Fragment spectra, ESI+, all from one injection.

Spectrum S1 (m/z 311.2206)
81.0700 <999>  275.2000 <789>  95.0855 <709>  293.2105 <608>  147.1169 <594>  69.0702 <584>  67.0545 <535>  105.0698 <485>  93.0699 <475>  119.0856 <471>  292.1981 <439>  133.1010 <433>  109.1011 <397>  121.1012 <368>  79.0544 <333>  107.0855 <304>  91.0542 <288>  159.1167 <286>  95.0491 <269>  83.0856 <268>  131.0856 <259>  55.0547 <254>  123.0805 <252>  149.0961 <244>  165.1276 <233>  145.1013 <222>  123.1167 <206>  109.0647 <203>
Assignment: Composition C18H31O4+; not identified further. (p = 1.00). tR 235 s.
Fragment ions: 55.0547 = C4H7+ | 67.0545 = C5H7+ | 69.0702 = C5H9+ | 79.0544 = C6H7+ | 81.0700 = C6H9+ | 83.0856 = C6H11+ | 91.0542 = C7H7+ | 93.0699 = C7H9+ | 95.0491 = C6H7O+ | 95.0855 = C7H11+ | 105.0698 = C8H9+ | 107.0855 = C8H11+ | 109.0647 = C7H9O+ | 109.1011 = C8H13+ | 119.0856 = C9H11+ (C9H20O4 lost) | 121.1012 = C9H13+ (C9H18O4 lost) | 123.0805 = C8H11O+ (C10H20O3 lost) | 123.1167 = C9H15+ (C9H16O4 lost) | 131.0856 = C10H11+ (C8H20O4 lost) | 133.1010 = C10H13+ (C8H18O4 lost) | 145.1013 = C11H13+ (C7H18O4 lost) | 147.1169 = C11H15+ (C7H16O4 lost) | 149.0961 = C10H13O+ (C8H18O3 lost) | 159.1167 = C12H15+ (C6H16O4 lost) | 165.1276 = C11H17O+ (C7H14O3 lost) | 275.2000 = C18H27O2+ (2 H2O lost) | 293.2105 = C18H29O3+ (H2O lost)

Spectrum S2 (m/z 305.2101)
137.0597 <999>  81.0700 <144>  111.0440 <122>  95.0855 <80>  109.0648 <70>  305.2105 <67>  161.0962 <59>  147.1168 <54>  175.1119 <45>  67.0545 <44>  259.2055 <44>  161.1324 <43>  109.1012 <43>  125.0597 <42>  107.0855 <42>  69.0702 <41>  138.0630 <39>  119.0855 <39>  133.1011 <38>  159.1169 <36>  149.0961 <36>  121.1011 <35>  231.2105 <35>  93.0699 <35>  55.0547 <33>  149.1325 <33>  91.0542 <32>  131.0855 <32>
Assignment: Composition C19H29O3+; not identified further. (p = 0.98). tR 235 s.
Fragment ions: 67.0545 = C5H7+ | 69.0702 = C5H9+ | 81.0700 = C6H9+ | 95.0855 = C7H11+ | 107.0855 = C8H11+ (C11H18O3 lost) | 109.0648 = C7H9O+ (C12H20O2 lost) | 109.1012 = C8H13+ (C11H16O3 lost) | 111.0440 = C6H7O2+ (C13H22O lost) | 125.0597 = C7H9O2+ (C12H20O lost) | 137.0597 = C8H9O2+ (C11H20O lost) | 147.1168 = C11H15+ (C8H14O3 lost) | 161.0962 = C11H13O+ (C8H16O2 lost) | 161.1324 = C12H17+ (C7H12O3 lost) | 175.1119 = C12H15O+ (C7H14O2 lost) | 259.2055 = C18H27O+ (CH2O2 lost) | 305.2105 = C19H29O3+ precursor

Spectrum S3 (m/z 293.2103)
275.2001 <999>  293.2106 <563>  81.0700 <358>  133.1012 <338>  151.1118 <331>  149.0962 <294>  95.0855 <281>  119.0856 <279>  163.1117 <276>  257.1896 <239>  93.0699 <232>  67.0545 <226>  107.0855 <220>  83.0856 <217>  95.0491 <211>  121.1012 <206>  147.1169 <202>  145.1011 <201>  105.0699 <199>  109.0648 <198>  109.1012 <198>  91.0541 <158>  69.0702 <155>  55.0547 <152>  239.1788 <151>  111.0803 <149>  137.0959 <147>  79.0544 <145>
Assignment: Composition C18H29O3+; not identified further. Class: Fatty Acyls. (p = 1.00). tR 237 s.
Fragment ions: 55.0547 = C4H7+ | 67.0545 = C5H7+ | 69.0702 = C5H9+ | 79.0544 = C6H7+ | 81.0700 = C6H9+ | 83.0856 = C6H11+ | 91.0541 = C7H7+ | 93.0699 = C7H9+ | 95.0491 = C6H7O+ (C12H22O2 lost) | 95.0855 = C7H11+ (C11H18O3 lost) | 105.0699 = C8H9+ (C10H20O3 lost) | 107.0855 = C8H11+ (C10H18O3 lost) | 109.0648 = C7H9O+ (C11H20O2 lost) | 109.1012 = C8H13+ (C10H16O3 lost) | 111.0803 = C7H11O+ (C11H18O2 lost) | 119.0856 = C9H11+ (C9H18O3 lost) | 121.1012 = C9H13+ (C9H16O3 lost) | 133.1012 = C10H13+ (C8H16O3 lost) | 137.0959 = C9H13O+ (C9H16O2 lost) | 145.1011 = C11H13+ (C7H16O3 lost) | 147.1169 = C11H15+ (C7H14O3 lost) | 149.0962 = C10H13O+ (C8H16O2 lost) | 151.1118 = C10H15O+ (C8H14O2 lost) | 163.1117 = C11H15O+ (C7H14O2 lost) | 239.1788 = C18H23+ (3 H2O lost) | 257.1896 = C18H25O+ (2 H2O lost) | 275.2001 = C18H27O2+ (H2O lost) | 293.2106 = C18H29O3+ precursor

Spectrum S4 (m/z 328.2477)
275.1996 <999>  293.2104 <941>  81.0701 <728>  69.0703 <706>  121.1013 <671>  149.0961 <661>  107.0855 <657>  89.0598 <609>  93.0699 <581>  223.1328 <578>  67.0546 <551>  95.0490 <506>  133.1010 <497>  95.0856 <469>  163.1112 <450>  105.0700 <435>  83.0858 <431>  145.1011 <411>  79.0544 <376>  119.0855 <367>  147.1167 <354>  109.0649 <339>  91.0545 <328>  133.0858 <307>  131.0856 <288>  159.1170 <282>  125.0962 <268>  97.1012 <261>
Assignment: Likely formula C18H30O4 ([M+NH4]+, ion C18H34NO4+). (p = 0.96). tR 238 s.
Fragment ions: 67.0546 = C5H7+ | 69.0703 = C5H9+ | 79.0544 = C6H7+ | 81.0701 = C6H9+ | 83.0858 = C6H11+ | 91.0545 = C7H7+ | 93.0699 = C7H9+ | 95.0490 = C6H7O+ | 95.0856 = C7H11+ | 97.1012 = C7H13+ | 105.0700 = C8H9+ | 107.0855 = C8H11+ | 109.0649 = C7H9O+ | 119.0855 = C9H11+ | 121.1013 = C9H13+ | 125.0962 = C8H13O+ | 131.0856 = C10H11+ (C8H23NO4 lost) | 133.1010 = C10H13+ (C8H21NO4 lost) | 145.1011 = C11H13+ (C7H21NO4 lost) | 147.1167 = C11H15+ (C7H19NO4 lost) | 149.0961 = C10H13O+ (C8H21NO3 lost) | 159.1170 = C12H15+ (C6H19NO4 lost) | 163.1112 = C11H15O+ (C7H19NO3 lost) | 275.1996 = C18H27O2+ (2 H2O + NH3 lost) | 293.2104 = C18H29O3+ (H2O + NH3 lost)

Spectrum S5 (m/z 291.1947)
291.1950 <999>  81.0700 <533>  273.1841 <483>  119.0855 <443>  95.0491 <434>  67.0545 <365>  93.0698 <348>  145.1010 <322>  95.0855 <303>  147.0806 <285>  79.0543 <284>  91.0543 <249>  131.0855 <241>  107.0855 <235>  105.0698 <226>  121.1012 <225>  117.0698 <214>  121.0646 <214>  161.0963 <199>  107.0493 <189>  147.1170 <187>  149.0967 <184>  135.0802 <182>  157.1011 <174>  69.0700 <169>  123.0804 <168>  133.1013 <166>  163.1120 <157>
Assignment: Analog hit: FA 18:2;O3 | [M+H-2H2O]+ | delta -2.0157 | -H2. 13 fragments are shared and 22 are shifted. That gives C18H27O3+. The scaffold is a hypothesis. tR 239 s.
Fragment ions: 67.0545 = C5H7+ | 69.0700 = C5H9+ | 79.0543 = C6H7+ | 81.0700 = C6H9+ | 91.0543 = C7H7+ | 93.0698 = C7H9+ (C11H18O3 lost) | 95.0491 = C6H7O+ (C12H20O2 lost) | 95.0855 = C7H11+ (C11H16O3 lost) | 105.0698 = C8H9+ (C10H18O3 lost) | 107.0493 = C7H7O+ (C11H20O2 lost) | 107.0855 = C8H11+ (C10H16O3 lost) | 117.0698 = C9H9+ (C9H18O3 lost) | 119.0855 = C9H11+ (C9H16O3 lost) | 121.0646 = C8H9O+ (C10H18O2 lost) | 121.1012 = C9H13+ (C9H14O3 lost) | 123.0804 = C8H11O+ (C10H16O2 lost) | 131.0855 = C10H11+ (C8H16O3 lost) | 133.1013 = C10H13+ (C8H14O3 lost) | 135.0802 = C9H11O+ (C9H16O2 lost) | 145.1010 = C11H13+ (C7H14O3 lost) | 147.0806 = C10H11O+ (C8H16O2 lost) | 147.1170 = C11H15+ (C7H12O3 lost) | 149.0967 = C10H13O+ (C8H14O2 lost) | 157.1011 = C12H13+ (C6H14O3 lost) | 161.0963 = C11H13O+ (C7H14O2 lost) | 163.1120 = C11H15O+ (C7H12O2 lost) | 273.1841 = C18H25O2+ (H2O lost) | 291.1950 = C18H27O3+ precursor

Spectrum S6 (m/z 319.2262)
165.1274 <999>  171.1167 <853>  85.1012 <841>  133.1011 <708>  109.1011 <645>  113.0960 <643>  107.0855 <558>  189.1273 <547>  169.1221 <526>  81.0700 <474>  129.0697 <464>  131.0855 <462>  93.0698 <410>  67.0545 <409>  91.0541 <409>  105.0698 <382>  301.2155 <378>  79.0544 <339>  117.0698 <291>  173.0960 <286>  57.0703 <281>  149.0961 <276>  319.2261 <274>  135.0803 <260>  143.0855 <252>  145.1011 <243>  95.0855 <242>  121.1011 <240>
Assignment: Composition C20H31O3+; not identified further. (p = 1.00). tR 240 s.
Fragment ions: 57.0703 = C4H9+ | 67.0545 = C5H7+ | 79.0544 = C6H7+ | 81.0700 = C6H9+ | 85.1012 = C6H13+ | 91.0541 = C7H7+ | 93.0698 = C7H9+ | 95.0855 = C7H11+ | 105.0698 = C8H9+ | 107.0855 = C8H11+ | 109.1011 = C8H13+ | 113.0960 = C7H13O+ | 117.0698 = C9H9+ | 121.1011 = C9H13+ (C11H18O3 lost) | 129.0697 = C10H9+ (C10H22O3 lost) | 131.0855 = C10H11+ (C10H20O3 lost) | 133.1011 = C10H13+ (C10H18O3 lost) | 135.0803 = C9H11O+ (C11H20O2 lost) | 143.0855 = C11H11+ (C9H20O3 lost) | 145.1011 = C11H13+ (C9H18O3 lost) | 149.0961 = C10H13O+ (C10H18O2 lost) | 165.1274 = C11H17O+ (C9H14O2 lost) | 169.1221 = C10H17O2+ (C10H14O lost) | 171.1167 = C13H15+ (C7H16O3 lost) | 173.0960 = C12H13O+ (C8H18O2 lost) | 189.1273 = C13H17O+ (C7H14O2 lost) | 301.2155 = C20H29O2+ (H2O lost) | 319.2261 = C20H31O3+ precursor

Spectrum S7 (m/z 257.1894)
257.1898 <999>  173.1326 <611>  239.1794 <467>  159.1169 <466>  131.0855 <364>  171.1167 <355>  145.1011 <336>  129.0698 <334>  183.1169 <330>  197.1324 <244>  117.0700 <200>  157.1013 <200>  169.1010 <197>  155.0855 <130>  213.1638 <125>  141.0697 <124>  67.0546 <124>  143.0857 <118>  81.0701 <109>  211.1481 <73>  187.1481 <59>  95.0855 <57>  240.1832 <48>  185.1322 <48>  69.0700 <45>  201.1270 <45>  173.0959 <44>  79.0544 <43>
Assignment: Composition C18H25O+; not identified further. (p = 1.00). tR 242 s.
Fragment ions: 67.0546 = C5H7+ (C13H18O lost) | 69.0700 = C5H9+ (C13H16O lost) | 79.0544 = C6H7+ (C12H18O lost) | 81.0701 = C6H9+ (C12H16O lost) | 95.0855 = C7H11+ (C11H14O lost) | 117.0700 = C9H9+ (C9H16O lost) | 129.0698 = C10H9+ (C8H16O lost) | 131.0855 = C10H11+ (C8H14O lost) | 141.0697 = C11H9+ (C7H16O lost) | 143.0857 = C11H11+ (C7H14O lost) | 145.1011 = C11H13+ (C7H12O lost) | 155.0855 = C12H11+ (C6H14O lost) | 157.1013 = C12H13+ (C6H12O lost) | 159.1169 = C12H15+ (C6H10O lost) | 169.1010 = C13H13+ (C5H12O lost) | 171.1167 = C13H15+ (C5H10O lost) | 173.0959 = C12H13O+ (C6H12 lost) | 173.1326 = C13H17+ (C5H8O lost) | 183.1169 = C14H15+ (C4H10O lost) | 185.1322 = C14H17+ (C4H8O lost) | 187.1481 = C14H19+ (C4H6O lost) | 197.1324 = C15H17+ (C3H8O lost) | 201.1270 = C14H17O+ (C4H8 lost) | 211.1481 = C16H19+ (C2H6O lost) | 213.1638 = C16H21+ (C2H4O lost) | 239.1794 = C18H23+ (H2O lost) | 257.1898 = C18H25O+ precursor

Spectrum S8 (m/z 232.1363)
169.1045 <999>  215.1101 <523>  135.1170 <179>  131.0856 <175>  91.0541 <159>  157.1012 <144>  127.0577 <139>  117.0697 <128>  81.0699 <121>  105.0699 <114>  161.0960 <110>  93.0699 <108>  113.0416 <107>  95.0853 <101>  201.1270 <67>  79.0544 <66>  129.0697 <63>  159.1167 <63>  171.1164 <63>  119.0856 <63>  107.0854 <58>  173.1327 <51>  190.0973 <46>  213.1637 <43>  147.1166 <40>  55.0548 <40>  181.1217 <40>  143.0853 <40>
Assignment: Composition C11H22NO2S+; not identified further. Class: Carboxylic acids and derivatives. (p = 0.99). tR 243 s.
Fragment ions: 55.0548 = C4H7+ (C7H15NO2S lost) | 79.0544 = C6H7+ (C5H15NO2S lost) | 81.0699 = C6H9+ (C5H13NO2S lost) | 91.0541 = C7H7+ (C4H15NO2S lost) | 93.0699 = C7H9+ (C4H13NO2S lost) | 95.0853 = C7H11+ (C4H11NO2S lost) | 105.0699 = C8H9+ (C3H13NO2S lost) | 107.0854 = C8H11+ (C3H11NO2S lost) | 113.0416 = C6H9S+ (C5H13NO2 lost) | 117.0697 = C9H9+ (C2H13NO2S lost) | 119.0856 = C9H11+ (C2H11NO2S lost) | 127.0577 = C7H11S+ (C4H11NO2 lost) | 131.0856 = C10H11+ (CH11NO2S lost) | 135.1170 = C10H15+ (CH7NO2S lost) | 147.1166 = C11H15+ (H7NO2S lost) | 169.1045 = C10H17S+ (CH5NO2 lost) | 215.1101 = C11H19O2S+ (NH3 lost)

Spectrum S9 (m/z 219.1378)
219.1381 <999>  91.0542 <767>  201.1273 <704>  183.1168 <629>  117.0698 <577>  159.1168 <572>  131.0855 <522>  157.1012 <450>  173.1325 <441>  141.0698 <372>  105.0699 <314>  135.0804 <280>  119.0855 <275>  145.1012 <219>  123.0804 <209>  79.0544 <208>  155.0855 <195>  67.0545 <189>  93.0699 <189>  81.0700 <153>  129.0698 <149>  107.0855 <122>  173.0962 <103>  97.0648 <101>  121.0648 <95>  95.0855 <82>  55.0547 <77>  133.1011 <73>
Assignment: Composition C14H19O2+; not identified further. (p = 1.00). tR 244 s.
Fragment ions: 55.0547 = C4H7+ (C10H12O2 lost) | 67.0545 = C5H7+ (C9H12O2 lost) | 79.0544 = C6H7+ (C8H12O2 lost) | 81.0700 = C6H9+ (C8H10O2 lost) | 91.0542 = C7H7+ (C7H12O2 lost) | 93.0699 = C7H9+ (C7H10O2 lost) | 95.0855 = C7H11+ (C7H8O2 lost) | 97.0648 = C6H9O+ (C8H10O lost) | 105.0699 = C8H9+ (C6H10O2 lost) | 107.0855 = C8H11+ (C6H8O2 lost) | 117.0698 = C9H9+ (C5H10O2 lost) | 119.0855 = C9H11+ (C5H8O2 lost) | 121.0648 = C8H9O+ (C6H10O lost) | 123.0804 = C8H11O+ (C6H8O lost) | 129.0698 = C10H9+ (C4H10O2 lost) | 131.0855 = C10H11+ (C4H8O2 lost) | 133.1011 = C10H13+ (C4H6O2 lost) | 135.0804 = C9H11O+ (C5H8O lost) | 141.0698 = C11H9+ (C3H10O2 lost) | 145.1012 = C11H13+ (C3H6O2 lost) | 155.0855 = C12H11+ (C2H8O2 lost) | 157.1012 = C12H13+ (C2H6O2 lost) | 159.1168 = C12H15+ (C2H4O2 lost) | 173.0962 = C12H13O+ (C2H6O lost) | 173.1325 = C13H17+ (CH2O2 lost) | 183.1168 = C14H15+ (2 H2O lost) | 201.1273 = C14H17O+ (H2O lost) | 219.1381 = C14H19O2+ precursor

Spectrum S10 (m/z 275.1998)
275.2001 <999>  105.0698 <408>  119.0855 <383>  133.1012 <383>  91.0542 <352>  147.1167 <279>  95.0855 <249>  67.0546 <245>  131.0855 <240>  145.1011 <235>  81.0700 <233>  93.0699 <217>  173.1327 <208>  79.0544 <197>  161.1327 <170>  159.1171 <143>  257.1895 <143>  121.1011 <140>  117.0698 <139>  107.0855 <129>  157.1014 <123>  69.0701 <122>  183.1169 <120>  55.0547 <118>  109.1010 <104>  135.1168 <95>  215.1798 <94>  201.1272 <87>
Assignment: Composition C18H27O2+; not identified further. Class: Fatty Acyls. (p = 1.00). tR 244 s.
Fragment ions: 55.0547 = C4H7+ | 67.0546 = C5H7+ | 69.0701 = C5H9+ | 79.0544 = C6H7+ (C12H20O2 lost) | 81.0700 = C6H9+ (C12H18O2 lost) | 91.0542 = C7H7+ (C11H20O2 lost) | 93.0699 = C7H9+ (C11H18O2 lost) | 95.0855 = C7H11+ (C11H16O2 lost) | 105.0698 = C8H9+ (C10H18O2 lost) | 107.0855 = C8H11+ (C10H16O2 lost) | 109.1010 = C8H13+ (C10H14O2 lost) | 117.0698 = C9H9+ (C9H18O2 lost) | 119.0855 = C9H11+ (C9H16O2 lost) | 121.1011 = C9H13+ (C9H14O2 lost) | 131.0855 = C10H11+ (C8H16O2 lost) | 133.1012 = C10H13+ (C8H14O2 lost) | 135.1168 = C10H15+ (C8H12O2 lost) | 145.1011 = C11H13+ (C7H14O2 lost) | 147.1167 = C11H15+ (C7H12O2 lost) | 157.1014 = C12H13+ (C6H14O2 lost) | 159.1171 = C12H15+ (C6H12O2 lost) | 161.1327 = C12H17+ (C6H10O2 lost) | 173.1327 = C13H17+ (C5H10O2 lost) | 201.1272 = C14H17O+ (C4H10O lost) | 215.1798 = C16H23+ (C2H4O2 lost) | 257.1895 = C18H25O+ (H2O lost) | 275.2001 = C18H27O2+ precursor

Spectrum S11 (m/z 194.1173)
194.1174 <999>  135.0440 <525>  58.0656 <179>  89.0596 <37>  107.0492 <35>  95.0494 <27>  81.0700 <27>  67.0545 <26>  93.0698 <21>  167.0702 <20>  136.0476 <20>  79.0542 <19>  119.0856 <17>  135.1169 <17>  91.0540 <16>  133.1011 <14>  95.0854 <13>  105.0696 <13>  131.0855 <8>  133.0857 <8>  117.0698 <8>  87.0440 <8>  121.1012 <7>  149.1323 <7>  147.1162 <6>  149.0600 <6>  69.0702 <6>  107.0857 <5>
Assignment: Composition C11H16NO2+; not identified further. (p = 1.00). tR 247 s.
Structure candidates for C11H16NO2 [M]+, most likely first: (4-carboxyphenyl)methyl-trimethylazanium, C[N+](C)(C)Cc1ccc(C(=O)O)cc1 (0.30) | not listed (0.70)
Fragment ions: 58.0656 = C3H8N+ (C8H8O2 lost) | 67.0545 = C5H7+ (C6H9NO2 lost) | 81.0700 = C6H9+ (C5H7NO2 lost) | 93.0698 = C7H9+ (C4H7NO2 lost) | 95.0494 = C6H7O+ (C5H9NO lost) | 107.0492 = C7H7O+ (C4H9NO lost) | 135.0440 = C8H7O2+ (C3H9N lost) | 194.1174 = C11H16NO2+ precursor

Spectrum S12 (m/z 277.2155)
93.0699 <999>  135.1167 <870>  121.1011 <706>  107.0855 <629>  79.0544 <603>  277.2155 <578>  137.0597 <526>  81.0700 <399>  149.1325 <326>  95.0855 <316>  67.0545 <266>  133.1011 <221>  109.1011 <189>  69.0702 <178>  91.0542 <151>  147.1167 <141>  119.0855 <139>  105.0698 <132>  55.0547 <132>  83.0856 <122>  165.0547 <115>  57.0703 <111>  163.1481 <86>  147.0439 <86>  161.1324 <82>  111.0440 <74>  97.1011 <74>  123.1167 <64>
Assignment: Composition C18H29O2+; not identified further. (p = 1.00). tR 248 s.
Fragment ions: 55.0547 = C4H7+ | 57.0703 = C4H9+ | 67.0545 = C5H7+ | 69.0702 = C5H9+ | 79.0544 = C6H7+ (C12H22O2 lost) | 81.0700 = C6H9+ (C12H20O2 lost) | 83.0856 = C6H11+ (C12H18O2 lost) | 91.0542 = C7H7+ (C11H22O2 lost) | 93.0699 = C7H9+ (C11H20O2 lost) | 95.0855 = C7H11+ (C11H18O2 lost) | 97.1011 = C7H13+ (C11H16O2 lost) | 105.0698 = C8H9+ (C10H20O2 lost) | 107.0855 = C8H11+ (C10H18O2 lost) | 109.1011 = C8H13+ (C10H16O2 lost) | 111.0440 = C6H7O2+ (C12H22 lost) | 119.0855 = C9H11+ (C9H18O2 lost) | 121.1011 = C9H13+ (C9H16O2 lost) | 123.1167 = C9H15+ (C9H14O2 lost) | 133.1011 = C10H13+ (C8H16O2 lost) | 135.1167 = C10H15+ (C8H14O2 lost) | 137.0597 = C8H9O2+ (C10H20 lost) | 147.1167 = C11H15+ (C7H14O2 lost) | 149.1325 = C11H17+ (C7H12O2 lost) | 161.1324 = C12H17+ (C6H12O2 lost) | 163.1481 = C12H19+ (C6H10O2 lost) | 277.2155 = C18H29O2+ precursor

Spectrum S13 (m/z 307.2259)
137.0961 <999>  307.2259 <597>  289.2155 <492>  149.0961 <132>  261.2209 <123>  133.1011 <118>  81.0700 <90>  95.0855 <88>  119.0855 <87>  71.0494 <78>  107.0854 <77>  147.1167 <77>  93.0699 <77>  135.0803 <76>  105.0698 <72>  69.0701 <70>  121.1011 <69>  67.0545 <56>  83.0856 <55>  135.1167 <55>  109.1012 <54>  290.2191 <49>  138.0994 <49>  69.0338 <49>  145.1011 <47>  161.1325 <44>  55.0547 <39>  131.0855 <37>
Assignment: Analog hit: FA 18:2;O3 | [M+H-2H2O]+ | delta +14.0157 | +CH2. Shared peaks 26, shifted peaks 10. That gives C19H31O3+. Treat the relationship as a lead only. tR 252 s.
Fragment ions: 55.0547 = C4H7+ | 67.0545 = C5H7+ | 69.0338 = C4H5O+ | 69.0701 = C5H9+ | 81.0700 = C6H9+ | 83.0856 = C6H11+ | 93.0699 = C7H9+ | 95.0855 = C7H11+ | 105.0698 = C8H9+ | 107.0854 = C8H11+ | 109.1012 = C8H13+ (C11H18O3 lost) | 119.0855 = C9H11+ (C10H20O3 lost) | 121.1011 = C9H13+ (C10H18O3 lost) | 131.0855 = C10H11+ (C9H20O3 lost) | 133.1011 = C10H13+ (C9H18O3 lost) | 135.0803 = C9H11O+ (C10H20O2 lost) | 135.1167 = C10H15+ (C9H16O3 lost) | 137.0961 = C9H13O+ (C10H18O2 lost) | 145.1011 = C11H13+ (C8H18O3 lost) | 147.1167 = C11H15+ (C8H16O3 lost) | 149.0961 = C10H13O+ (C9H18O2 lost) | 161.1325 = C12H17+ (C7H14O3 lost) | 261.2209 = C18H29O+ (CH2O2 lost) | 289.2155 = C19H29O2+ (H2O lost) | 307.2259 = C19H31O3+ precursor

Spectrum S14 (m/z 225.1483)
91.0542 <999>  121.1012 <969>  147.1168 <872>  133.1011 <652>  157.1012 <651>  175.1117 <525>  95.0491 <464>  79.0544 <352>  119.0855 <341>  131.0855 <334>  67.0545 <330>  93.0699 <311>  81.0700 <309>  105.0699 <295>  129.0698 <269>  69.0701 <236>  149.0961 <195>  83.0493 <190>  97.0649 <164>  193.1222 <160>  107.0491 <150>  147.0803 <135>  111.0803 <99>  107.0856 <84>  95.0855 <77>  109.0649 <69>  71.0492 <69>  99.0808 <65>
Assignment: Likely formula C13H20O3 ([M+H]+, ion C13H21O3+). (p = 0.77). tR 253 s.
Fragment ions: 67.0545 = C5H7+ (C8H14O3 lost) | 69.0701 = C5H9+ (C8H12O3 lost) | 71.0492 = C4H7O+ (C9H14O2 lost) | 79.0544 = C6H7+ (C7H14O3 lost) | 81.0700 = C6H9+ (C7H12O3 lost) | 83.0493 = C5H7O+ (C8H14O2 lost) | 91.0542 = C7H7+ (C6H14O3 lost) | 93.0699 = C7H9+ (C6H12O3 lost) | 95.0491 = C6H7O+ (C7H14O2 lost) | 95.0855 = C7H11+ (C6H10O3 lost) | 97.0649 = C6H9O+ (C7H12O2 lost) | 99.0808 = C6H11O+ (C7H10O2 lost) | 105.0699 = C8H9+ (C5H12O3 lost) | 107.0491 = C7H7O+ (C6H14O2 lost) | 107.0856 = C8H11+ (C5H10O3 lost) | 109.0649 = C7H9O+ (C6H12O2 lost) | 111.0803 = C7H11O+ (C6H10O2 lost) | 119.0855 = C9H11+ (C4H10O3 lost) | 121.1012 = C9H13+ (C4H8O3 lost) | 129.0698 = C10H9+ (C3H12O3 lost) | 131.0855 = C10H11+ (C3H10O3 lost) | 133.1011 = C10H13+ (C3H8O3 lost) | 147.0803 = C10H11O+ (C3H10O2 lost) | 147.1168 = C11H15+ (C2H6O3 lost) | 149.0961 = C10H13O+ (C3H8O2 lost) | 157.1012 = C12H13+ (CH8O3 lost) | 175.1117 = C12H15O+ (CH6O2 lost) | 193.1222 = C12H17O2+ (CH4O lost)

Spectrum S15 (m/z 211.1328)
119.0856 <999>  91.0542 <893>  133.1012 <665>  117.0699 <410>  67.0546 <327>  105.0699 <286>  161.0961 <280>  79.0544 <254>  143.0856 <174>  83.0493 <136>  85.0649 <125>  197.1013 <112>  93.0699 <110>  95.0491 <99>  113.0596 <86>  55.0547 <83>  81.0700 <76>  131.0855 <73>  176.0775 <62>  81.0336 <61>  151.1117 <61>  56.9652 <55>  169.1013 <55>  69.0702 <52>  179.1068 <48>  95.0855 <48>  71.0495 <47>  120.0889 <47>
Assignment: Likely formula C12H18O3 ([M+H]+, ion C12H19O3+). (p = 0.75). tR 254 s.
Fragment ions: 55.0547 = C4H7+ (C8H12O3 lost) | 67.0546 = C5H7+ (C7H12O3 lost) | 69.0702 = C5H9+ (C7H10O3 lost) | 71.0495 = C4H7O+ (C8H12O2 lost) | 79.0544 = C6H7+ (C6H12O3 lost) | 81.0336 = C5H5O+ (C7H14O2 lost) | 81.0700 = C6H9+ (C6H10O3 lost) | 83.0493 = C5H7O+ (C7H12O2 lost) | 85.0649 = C5H9O+ (C7H10O2 lost) | 91.0542 = C7H7+ (C5H12O3 lost) | 93.0699 = C7H9+ (C5H10O3 lost) | 95.0491 = C6H7O+ (C6H12O2 lost) | 95.0855 = C7H11+ (C5H8O3 lost) | 105.0699 = C8H9+ (C4H10O3 lost) | 113.0596 = C6H9O2+ (C6H10O lost) | 117.0699 = C9H9+ (C3H10O3 lost) | 119.0856 = C9H11+ (C3H8O3 lost) | 131.0855 = C10H11+ (C2H8O3 lost) | 133.1012 = C10H13+ (C2H6O3 lost) | 143.0856 = C11H11+ (CH8O3 lost) | 151.1117 = C10H15O+ (C2H4O2 lost) | 161.0961 = C11H13O+ (CH6O2 lost) | 179.1068 = C11H15O2+ (CH4O lost)

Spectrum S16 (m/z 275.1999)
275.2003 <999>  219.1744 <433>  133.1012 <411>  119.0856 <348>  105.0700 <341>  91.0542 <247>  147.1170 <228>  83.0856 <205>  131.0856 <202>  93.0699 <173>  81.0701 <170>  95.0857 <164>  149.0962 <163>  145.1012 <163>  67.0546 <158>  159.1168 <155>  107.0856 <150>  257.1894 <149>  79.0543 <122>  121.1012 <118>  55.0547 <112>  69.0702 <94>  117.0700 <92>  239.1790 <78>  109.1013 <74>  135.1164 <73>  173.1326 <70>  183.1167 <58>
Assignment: Composition C18H27O2+; not identified further. Class: Fatty Acyls. (p = 1.00). tR 256 s.
Fragment ions: 55.0547 = C4H7+ | 67.0546 = C5H7+ | 69.0702 = C5H9+ | 79.0543 = C6H7+ (C12H20O2 lost) | 81.0701 = C6H9+ (C12H18O2 lost) | 83.0856 = C6H11+ (C12H16O2 lost) | 91.0542 = C7H7+ (C11H20O2 lost) | 93.0699 = C7H9+ (C11H18O2 lost) | 95.0857 = C7H11+ (C11H16O2 lost) | 105.0700 = C8H9+ (C10H18O2 lost) | 107.0856 = C8H11+ (C10H16O2 lost) | 109.1013 = C8H13+ (C10H14O2 lost) | 117.0700 = C9H9+ (C9H18O2 lost) | 119.0856 = C9H11+ (C9H16O2 lost) | 121.1012 = C9H13+ (C9H14O2 lost) | 131.0856 = C10H11+ (C8H16O2 lost) | 133.1012 = C10H13+ (C8H14O2 lost) | 135.1164 = C10H15+ (C8H12O2 lost) | 145.1012 = C11H13+ (C7H14O2 lost) | 147.1170 = C11H15+ (C7H12O2 lost) | 149.0962 = C10H13O+ (C8H14O lost) | 159.1168 = C12H15+ (C6H12O2 lost) | 173.1326 = C13H17+ (C5H10O2 lost) | 219.1744 = C15H23O+ (C3H4O lost) | 239.1790 = C18H23+ (2 H2O lost) | 257.1894 = C18H25O+ (H2O lost) | 275.2003 = C18H27O2+ precursor

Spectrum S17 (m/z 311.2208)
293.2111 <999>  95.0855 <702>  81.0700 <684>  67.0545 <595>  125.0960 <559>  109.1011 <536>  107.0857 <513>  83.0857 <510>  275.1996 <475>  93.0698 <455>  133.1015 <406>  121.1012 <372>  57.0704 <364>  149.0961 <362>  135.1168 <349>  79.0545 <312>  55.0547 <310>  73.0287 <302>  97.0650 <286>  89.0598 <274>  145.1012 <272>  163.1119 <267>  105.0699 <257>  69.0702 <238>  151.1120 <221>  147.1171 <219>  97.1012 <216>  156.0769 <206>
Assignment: Composition C18H31O4+; not identified further. (p = 1.00). tR 257 s.
Fragment ions: 55.0547 = C4H7+ | 57.0704 = C4H9+ | 67.0545 = C5H7+ | 69.0702 = C5H9+ | 73.0287 = C3H5O2+ | 79.0545 = C6H7+ | 81.0700 = C6H9+ | 83.0857 = C6H11+ | 93.0698 = C7H9+ | 95.0855 = C7H11+ | 97.0650 = C6H9O+ | 97.1012 = C7H13+ | 105.0699 = C8H9+ | 107.0857 = C8H11+ | 109.1011 = C8H13+ | 121.1012 = C9H13+ (C9H18O4 lost) | 125.0960 = C8H13O+ (C10H18O3 lost) | 133.1015 = C10H13+ (C8H18O4 lost) | 135.1168 = C10H15+ (C8H16O4 lost) | 145.1012 = C11H13+ (C7H18O4 lost) | 147.1171 = C11H15+ (C7H16O4 lost) | 149.0961 = C10H13O+ (C8H18O3 lost) | 151.1120 = C10H15O+ (C8H16O3 lost) | 163.1119 = C11H15O+ (C7H16O3 lost) | 275.1996 = C18H27O2+ (2 H2O lost) | 293.2111 = C18H29O3+ (H2O lost)

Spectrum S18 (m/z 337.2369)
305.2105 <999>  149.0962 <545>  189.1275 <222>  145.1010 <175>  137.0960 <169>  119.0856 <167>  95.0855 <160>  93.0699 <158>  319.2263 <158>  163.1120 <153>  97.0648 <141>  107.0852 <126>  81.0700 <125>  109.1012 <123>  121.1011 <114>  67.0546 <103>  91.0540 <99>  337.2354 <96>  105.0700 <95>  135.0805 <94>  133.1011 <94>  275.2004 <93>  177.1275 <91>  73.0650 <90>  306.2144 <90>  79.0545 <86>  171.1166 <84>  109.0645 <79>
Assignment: Composition C20H33O4+; not identified further. (p = 1.00). tR 259 s.
Fragment ions: 67.0546 = C5H7+ | 73.0650 = C4H9O+ | 79.0545 = C6H7+ | 81.0700 = C6H9+ | 91.0540 = C7H7+ | 93.0699 = C7H9+ | 95.0855 = C7H11+ | 97.0648 = C6H9O+ | 105.0700 = C8H9+ | 107.0852 = C8H11+ | 109.0645 = C7H9O+ | 109.1012 = C8H13+ | 119.0856 = C9H11+ | 121.1011 = C9H13+ | 133.1011 = C10H13+ | 135.0805 = C9H11O+ | 137.0960 = C9H13O+ | 145.1010 = C11H13+ (C9H20O4 lost) | 149.0962 = C10H13O+ (C10H20O3 lost) | 163.1120 = C11H15O+ (C9H18O3 lost) | 171.1166 = C13H15+ (C7H18O4 lost) | 177.1275 = C12H17O+ (C8H16O3 lost) | 189.1275 = C13H17O+ (C7H16O3 lost) | 275.2004 = C18H27O2+ (C2H6O2 lost) | 305.2105 = C19H29O3+ (CH4O lost) | 319.2263 = C20H31O3+ (H2O lost) | 337.2354 = C20H33O4+ precursor

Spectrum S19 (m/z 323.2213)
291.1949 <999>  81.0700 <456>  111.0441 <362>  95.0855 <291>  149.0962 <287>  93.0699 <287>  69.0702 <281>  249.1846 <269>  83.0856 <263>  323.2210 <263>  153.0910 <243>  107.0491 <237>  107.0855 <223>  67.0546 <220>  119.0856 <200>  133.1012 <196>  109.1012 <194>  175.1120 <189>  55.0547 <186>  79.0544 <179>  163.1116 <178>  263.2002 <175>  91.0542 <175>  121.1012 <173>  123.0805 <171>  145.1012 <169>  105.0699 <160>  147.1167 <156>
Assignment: Likely formula C19H30O4 ([M+H]+, ion C19H31O4+). (p = 0.77). tR 261 s.
Fragment ions: 55.0547 = C4H7+ | 67.0546 = C5H7+ | 69.0702 = C5H9+ | 79.0544 = C6H7+ | 81.0700 = C6H9+ | 83.0856 = C6H11+ | 91.0542 = C7H7+ | 93.0699 = C7H9+ | 95.0855 = C7H11+ | 105.0699 = C8H9+ | 107.0491 = C7H7O+ | 107.0855 = C8H11+ | 109.1012 = C8H13+ | 111.0441 = C6H7O2+ | 119.0856 = C9H11+ | 121.1012 = C9H13+ | 123.0805 = C8H11O+ | 133.1012 = C10H13+ (C9H18O4 lost) | 145.1012 = C11H13+ (C8H18O4 lost) | 147.1167 = C11H15+ (C8H16O4 lost) | 149.0962 = C10H13O+ (C9H18O3 lost) | 153.0910 = C9H13O2+ (C10H18O2 lost) | 163.1116 = C11H15O+ (C8H16O3 lost) | 175.1120 = C12H15O+ (C7H16O3 lost) | 249.1846 = C16H25O2+ (C3H6O2 lost) | 263.2002 = C17H27O2+ (C2H4O2 lost) | 291.1949 = C18H27O3+ (CH4O lost) | 323.2210 = C19H31O4+ precursor

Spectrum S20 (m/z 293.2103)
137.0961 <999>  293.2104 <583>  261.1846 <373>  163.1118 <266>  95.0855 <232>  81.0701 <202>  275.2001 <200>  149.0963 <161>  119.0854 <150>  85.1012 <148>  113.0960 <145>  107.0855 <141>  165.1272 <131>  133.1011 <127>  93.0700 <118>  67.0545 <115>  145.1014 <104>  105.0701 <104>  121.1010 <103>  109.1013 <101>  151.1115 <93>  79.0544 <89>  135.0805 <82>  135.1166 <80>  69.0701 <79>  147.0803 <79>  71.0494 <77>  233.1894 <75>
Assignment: Composition C18H29O3+; not identified further. (p = 1.00). tR 265 s.
Fragment ions: 67.0545 = C5H7+ | 69.0701 = C5H9+ | 71.0494 = C4H7O+ | 79.0544 = C6H7+ | 81.0701 = C6H9+ | 85.1012 = C6H13+ | 93.0700 = C7H9+ | 95.0855 = C7H11+ (C11H18O3 lost) | 105.0701 = C8H9+ (C10H20O3 lost) | 107.0855 = C8H11+ (C10H18O3 lost) | 109.1013 = C8H13+ (C10H16O3 lost) | 113.0960 = C7H13O+ (C11H16O2 lost) | 119.0854 = C9H11+ (C9H18O3 lost) | 121.1010 = C9H13+ (C9H16O3 lost) | 133.1011 = C10H13+ (C8H16O3 lost) | 135.0805 = C9H11O+ (C9H18O2 lost) | 135.1166 = C10H15+ (C8H14O3 lost) | 137.0961 = C9H13O+ (C9H16O2 lost) | 145.1014 = C11H13+ (C7H16O3 lost) | 147.0803 = C10H11O+ (C8H18O2 lost) | 149.0963 = C10H13O+ (C8H16O2 lost) | 151.1115 = C10H15O+ (C8H14O2 lost) | 163.1118 = C11H15O+ (C7H14O2 lost) | 165.1272 = C11H17O+ (C7H12O2 lost) | 233.1894 = C16H25O+ (C2H4O2 lost) | 261.1846 = C17H25O2+ (CH4O lost) | 275.2001 = C18H27O2+ (H2O lost) | 293.2104 = C18H29O3+ precursor

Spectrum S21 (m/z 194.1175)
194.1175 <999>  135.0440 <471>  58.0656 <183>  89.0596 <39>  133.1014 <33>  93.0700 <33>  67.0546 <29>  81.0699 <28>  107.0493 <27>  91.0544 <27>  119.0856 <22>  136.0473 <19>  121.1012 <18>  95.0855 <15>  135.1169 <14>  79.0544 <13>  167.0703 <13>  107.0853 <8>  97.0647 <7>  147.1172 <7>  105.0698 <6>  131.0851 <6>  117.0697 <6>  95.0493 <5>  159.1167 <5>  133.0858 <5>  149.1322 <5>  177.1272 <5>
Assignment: Composition C11H16NO2+; not identified further. (p = 1.00). tR 265 s.
Structure candidates for C11H16NO2 [M]+, most likely first: (4-carboxyphenyl)methyl-trimethylazanium, C[N+](C)(C)Cc1ccc(C(=O)O)cc1 (0.30) | not listed (0.70)
Fragment ions: 58.0656 = C3H8N+ (C8H8O2 lost) | 67.0546 = C5H7+ (C6H9NO2 lost) | 81.0699 = C6H9+ (C5H7NO2 lost) | 91.0544 = C7H7+ (C4H9NO2 lost) | 93.0700 = C7H9+ (C4H7NO2 lost) | 107.0493 = C7H7O+ (C4H9NO lost) | 119.0856 = C9H11+ (C2H5NO2 lost) | 133.1014 = C10H13+ (CH3NO2 lost) | 135.0440 = C8H7O2+ (C3H9N lost) | 194.1175 = C11H16NO2+ precursor

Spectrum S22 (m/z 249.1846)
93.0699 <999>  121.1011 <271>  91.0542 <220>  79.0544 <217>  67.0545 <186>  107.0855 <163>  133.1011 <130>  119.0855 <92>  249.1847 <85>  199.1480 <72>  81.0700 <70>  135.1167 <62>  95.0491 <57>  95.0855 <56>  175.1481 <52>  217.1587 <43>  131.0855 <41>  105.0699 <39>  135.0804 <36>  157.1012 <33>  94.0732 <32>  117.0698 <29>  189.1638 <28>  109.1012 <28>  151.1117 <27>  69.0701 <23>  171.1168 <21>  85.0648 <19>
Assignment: Composition C16H25O2+; not identified further. (p = 1.00). tR 266 s.
Fragment ions: 67.0545 = C5H7+ (C11H18O2 lost) | 79.0544 = C6H7+ (C10H18O2 lost) | 81.0700 = C6H9+ (C10H16O2 lost) | 91.0542 = C7H7+ (C9H18O2 lost) | 93.0699 = C7H9+ (C9H16O2 lost) | 95.0491 = C6H7O+ (C10H18O lost) | 95.0855 = C7H11+ (C9H14O2 lost) | 107.0855 = C8H11+ (C8H14O2 lost) | 119.0855 = C9H11+ (C7H14O2 lost) | 121.1011 = C9H13+ (C7H12O2 lost) | 131.0855 = C10H11+ (C6H14O2 lost) | 133.1011 = C10H13+ (C6H12O2 lost) | 135.1167 = C10H15+ (C6H10O2 lost) | 175.1481 = C13H19+ (C3H6O2 lost) | 199.1480 = C15H19+ (CH6O2 lost) | 217.1587 = C15H21O+ (CH4O lost) | 249.1847 = C16H25O2+ precursor

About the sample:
Source given for the study: environmental samples
Mass spectrometer: Q Exactive
Study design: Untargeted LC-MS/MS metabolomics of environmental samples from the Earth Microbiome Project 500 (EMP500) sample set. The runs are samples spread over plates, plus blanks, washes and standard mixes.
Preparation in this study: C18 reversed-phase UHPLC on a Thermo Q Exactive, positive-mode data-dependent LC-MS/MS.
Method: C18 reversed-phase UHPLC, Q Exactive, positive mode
Study: EMP 500 Metabolomics
Repository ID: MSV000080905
